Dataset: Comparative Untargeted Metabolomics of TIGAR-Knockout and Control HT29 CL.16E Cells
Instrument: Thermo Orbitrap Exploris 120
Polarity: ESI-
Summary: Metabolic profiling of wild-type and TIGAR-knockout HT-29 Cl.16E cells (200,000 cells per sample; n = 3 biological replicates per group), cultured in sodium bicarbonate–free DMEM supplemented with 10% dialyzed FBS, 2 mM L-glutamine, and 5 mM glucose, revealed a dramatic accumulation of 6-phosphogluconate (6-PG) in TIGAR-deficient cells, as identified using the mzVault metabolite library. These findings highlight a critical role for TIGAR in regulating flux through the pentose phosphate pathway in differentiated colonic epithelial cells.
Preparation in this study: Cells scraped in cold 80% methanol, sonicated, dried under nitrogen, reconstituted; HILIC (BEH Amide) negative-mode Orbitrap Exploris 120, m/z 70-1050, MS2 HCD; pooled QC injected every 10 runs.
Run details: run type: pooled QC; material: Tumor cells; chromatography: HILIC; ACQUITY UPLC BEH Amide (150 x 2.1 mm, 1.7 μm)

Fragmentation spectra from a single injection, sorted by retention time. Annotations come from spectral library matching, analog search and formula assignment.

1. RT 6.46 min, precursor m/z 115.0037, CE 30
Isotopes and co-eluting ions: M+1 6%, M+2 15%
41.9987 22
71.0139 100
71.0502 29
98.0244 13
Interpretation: Ion formula C4H3O4-; adduct and structure open. Confidence 1.00.

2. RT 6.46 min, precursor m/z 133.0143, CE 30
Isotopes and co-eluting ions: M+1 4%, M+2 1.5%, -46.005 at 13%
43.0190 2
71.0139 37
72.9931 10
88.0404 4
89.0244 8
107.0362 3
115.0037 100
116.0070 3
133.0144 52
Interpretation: Putatively Malic acid (C4H6O5, [M-H]-): O=C(O)CC(O)C(=O)O

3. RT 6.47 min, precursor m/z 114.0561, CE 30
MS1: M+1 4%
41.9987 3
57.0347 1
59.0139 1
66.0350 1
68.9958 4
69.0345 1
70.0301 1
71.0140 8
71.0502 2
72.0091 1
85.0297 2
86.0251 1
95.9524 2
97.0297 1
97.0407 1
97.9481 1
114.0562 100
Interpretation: Ion formula C5H8NO2-; adduct and structure open. Confidence 1.00.

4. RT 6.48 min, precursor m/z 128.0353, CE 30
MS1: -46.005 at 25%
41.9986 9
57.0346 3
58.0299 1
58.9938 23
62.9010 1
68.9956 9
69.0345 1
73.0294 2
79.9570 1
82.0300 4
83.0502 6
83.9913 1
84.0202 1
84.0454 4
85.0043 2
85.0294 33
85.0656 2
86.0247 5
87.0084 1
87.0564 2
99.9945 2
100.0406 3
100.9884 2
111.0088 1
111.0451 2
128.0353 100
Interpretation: Ion formula C5H6NO3-; adduct and structure open. Confidence 0.99.

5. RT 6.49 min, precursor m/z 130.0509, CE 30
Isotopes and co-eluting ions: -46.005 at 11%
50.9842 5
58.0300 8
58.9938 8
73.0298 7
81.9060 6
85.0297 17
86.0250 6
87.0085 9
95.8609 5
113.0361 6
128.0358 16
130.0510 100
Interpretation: Ion formula C5H8NO3-; adduct and structure open. Confidence 0.99.

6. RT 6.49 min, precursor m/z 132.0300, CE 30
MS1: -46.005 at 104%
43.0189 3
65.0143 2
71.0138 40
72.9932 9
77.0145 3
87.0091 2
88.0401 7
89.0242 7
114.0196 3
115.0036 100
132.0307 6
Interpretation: No annotation.

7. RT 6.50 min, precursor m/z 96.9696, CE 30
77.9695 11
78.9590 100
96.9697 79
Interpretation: Ion formula H2O4P-; adduct and structure open. Possibly formed in the source. Confidence 0.92.

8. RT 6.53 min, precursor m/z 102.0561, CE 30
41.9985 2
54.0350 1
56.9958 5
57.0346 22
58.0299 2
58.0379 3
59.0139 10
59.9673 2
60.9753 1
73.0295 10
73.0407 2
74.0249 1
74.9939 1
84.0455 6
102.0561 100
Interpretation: Ion formula C4H8NO2-; adduct and structure open. Confidence 1.00.

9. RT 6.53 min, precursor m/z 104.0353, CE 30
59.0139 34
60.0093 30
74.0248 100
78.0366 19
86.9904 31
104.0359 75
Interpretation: C3H6NO3-; most likely C3H7NO3 as [M-H]-. No structure assigned. Confidence 0.97.
Structure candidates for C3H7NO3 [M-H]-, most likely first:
2-nitro-1-propanol, CC(CO)[N+](=O)[O-]: 0.15
SERINE, NC(CO)C(=O)O: 0.10
3-Nitropropanol, O=[N+]([O-])CCCO: 0.03
N,N-bis(hydroxymethyl)formamide, O=CN(CO)CO: 0.03
none of these: 0.69

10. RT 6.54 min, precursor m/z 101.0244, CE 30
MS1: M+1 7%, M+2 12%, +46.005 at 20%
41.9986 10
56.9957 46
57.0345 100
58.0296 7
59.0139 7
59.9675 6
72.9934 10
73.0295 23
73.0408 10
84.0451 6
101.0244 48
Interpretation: Ion formula C4H5O3-; adduct and structure open. Confidence 1.00.

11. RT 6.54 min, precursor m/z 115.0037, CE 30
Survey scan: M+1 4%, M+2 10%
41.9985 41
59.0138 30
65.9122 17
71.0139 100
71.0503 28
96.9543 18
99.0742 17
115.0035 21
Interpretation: Ion formula C4H3O4-; adduct and structure open. Confidence 1.00.

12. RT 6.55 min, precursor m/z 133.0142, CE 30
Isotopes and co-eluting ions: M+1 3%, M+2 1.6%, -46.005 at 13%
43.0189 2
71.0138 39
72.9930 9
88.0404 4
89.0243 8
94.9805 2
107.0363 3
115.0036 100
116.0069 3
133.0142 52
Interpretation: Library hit: Malic acid; C4H6O5; [M-H]-; C(C(=O)O)C(O)C(=O)O. No standard was run, so an isomer is possible.

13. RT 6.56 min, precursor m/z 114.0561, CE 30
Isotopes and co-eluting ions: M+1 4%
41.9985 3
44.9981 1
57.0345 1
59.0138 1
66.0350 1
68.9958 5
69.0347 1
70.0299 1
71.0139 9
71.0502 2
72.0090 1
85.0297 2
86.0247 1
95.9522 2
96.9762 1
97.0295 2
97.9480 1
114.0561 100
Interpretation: Ion formula C5H8NO2-; adduct and structure open. Confidence 1.00.

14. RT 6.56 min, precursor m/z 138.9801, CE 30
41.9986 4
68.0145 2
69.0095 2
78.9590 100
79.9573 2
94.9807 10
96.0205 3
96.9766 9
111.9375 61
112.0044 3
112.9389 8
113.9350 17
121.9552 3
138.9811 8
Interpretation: Ion formula C2H4O5P-; adduct and structure open. Confidence 1.00.

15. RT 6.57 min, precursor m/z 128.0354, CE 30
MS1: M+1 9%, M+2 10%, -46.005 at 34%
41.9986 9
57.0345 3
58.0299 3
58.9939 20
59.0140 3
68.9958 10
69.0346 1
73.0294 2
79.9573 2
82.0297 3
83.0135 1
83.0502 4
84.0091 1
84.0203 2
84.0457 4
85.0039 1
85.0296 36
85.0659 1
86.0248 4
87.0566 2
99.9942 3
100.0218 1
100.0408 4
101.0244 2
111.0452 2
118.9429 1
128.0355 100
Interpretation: Ion formula C5H6NO3-; adduct and structure open. Confidence 0.99.

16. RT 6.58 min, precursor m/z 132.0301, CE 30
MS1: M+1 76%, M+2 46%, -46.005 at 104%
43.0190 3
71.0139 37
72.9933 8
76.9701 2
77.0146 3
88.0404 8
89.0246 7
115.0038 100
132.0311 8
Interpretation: No annotation.

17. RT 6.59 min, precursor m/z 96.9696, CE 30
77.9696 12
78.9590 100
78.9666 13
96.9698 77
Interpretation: Ion formula H2O4P-; adduct and structure open. Possibly formed in the source. Confidence 0.93.

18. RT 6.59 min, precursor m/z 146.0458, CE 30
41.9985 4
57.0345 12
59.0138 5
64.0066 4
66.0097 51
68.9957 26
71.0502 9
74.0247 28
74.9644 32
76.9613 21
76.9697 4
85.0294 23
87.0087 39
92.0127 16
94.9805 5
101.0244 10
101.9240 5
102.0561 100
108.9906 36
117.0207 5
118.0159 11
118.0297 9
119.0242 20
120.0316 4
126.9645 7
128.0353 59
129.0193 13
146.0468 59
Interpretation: Ion formula C5H8NO4-; adduct and structure open. Confidence 1.00.

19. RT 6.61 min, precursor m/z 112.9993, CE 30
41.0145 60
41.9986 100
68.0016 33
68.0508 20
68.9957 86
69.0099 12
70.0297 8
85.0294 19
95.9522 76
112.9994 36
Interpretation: C3HN2O3-; most likely C3H2N2O3 as [M-H]-. No structure assigned. Confidence 0.97.
Structure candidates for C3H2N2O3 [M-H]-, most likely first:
Parabanic acid, O=C1NC(=O)C(=O)N1: 0.20
5-imino-1,3-oxazolidine-2,4-dione, N=C1OC(=O)NC1=O: 0.05
none of these: 0.75

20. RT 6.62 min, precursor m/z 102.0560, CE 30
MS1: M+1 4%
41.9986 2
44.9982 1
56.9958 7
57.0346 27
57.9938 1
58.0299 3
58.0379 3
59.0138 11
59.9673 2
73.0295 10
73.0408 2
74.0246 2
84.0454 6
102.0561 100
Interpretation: Ion formula C4H8NO2-; adduct and structure open. Confidence 1.00.

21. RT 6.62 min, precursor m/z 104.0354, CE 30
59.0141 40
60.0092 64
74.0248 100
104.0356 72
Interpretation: C3H6NO3-; most likely C3H7NO3 as [M-H]-. No structure assigned. Confidence 0.98.
Structure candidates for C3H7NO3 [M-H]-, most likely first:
2-nitro-1-propanol, CC(CO)[N+](=O)[O-]: 0.15
SERINE, NC(CO)C(=O)O: 0.10
3-Nitropropanol, O=[N+]([O-])CCCO: 0.03
N,N-bis(hydroxymethyl)formamide, O=CN(CO)CO: 0.03
none of these: 0.69

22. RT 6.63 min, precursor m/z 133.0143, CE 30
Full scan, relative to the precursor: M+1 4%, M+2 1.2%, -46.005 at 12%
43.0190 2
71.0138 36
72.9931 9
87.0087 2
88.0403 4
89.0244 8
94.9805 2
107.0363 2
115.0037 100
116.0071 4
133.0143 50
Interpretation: [M-H]- of Malic acid (C4H6O5); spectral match. O=C(O)CC(O)C(=O)O Isomers are not excluded.
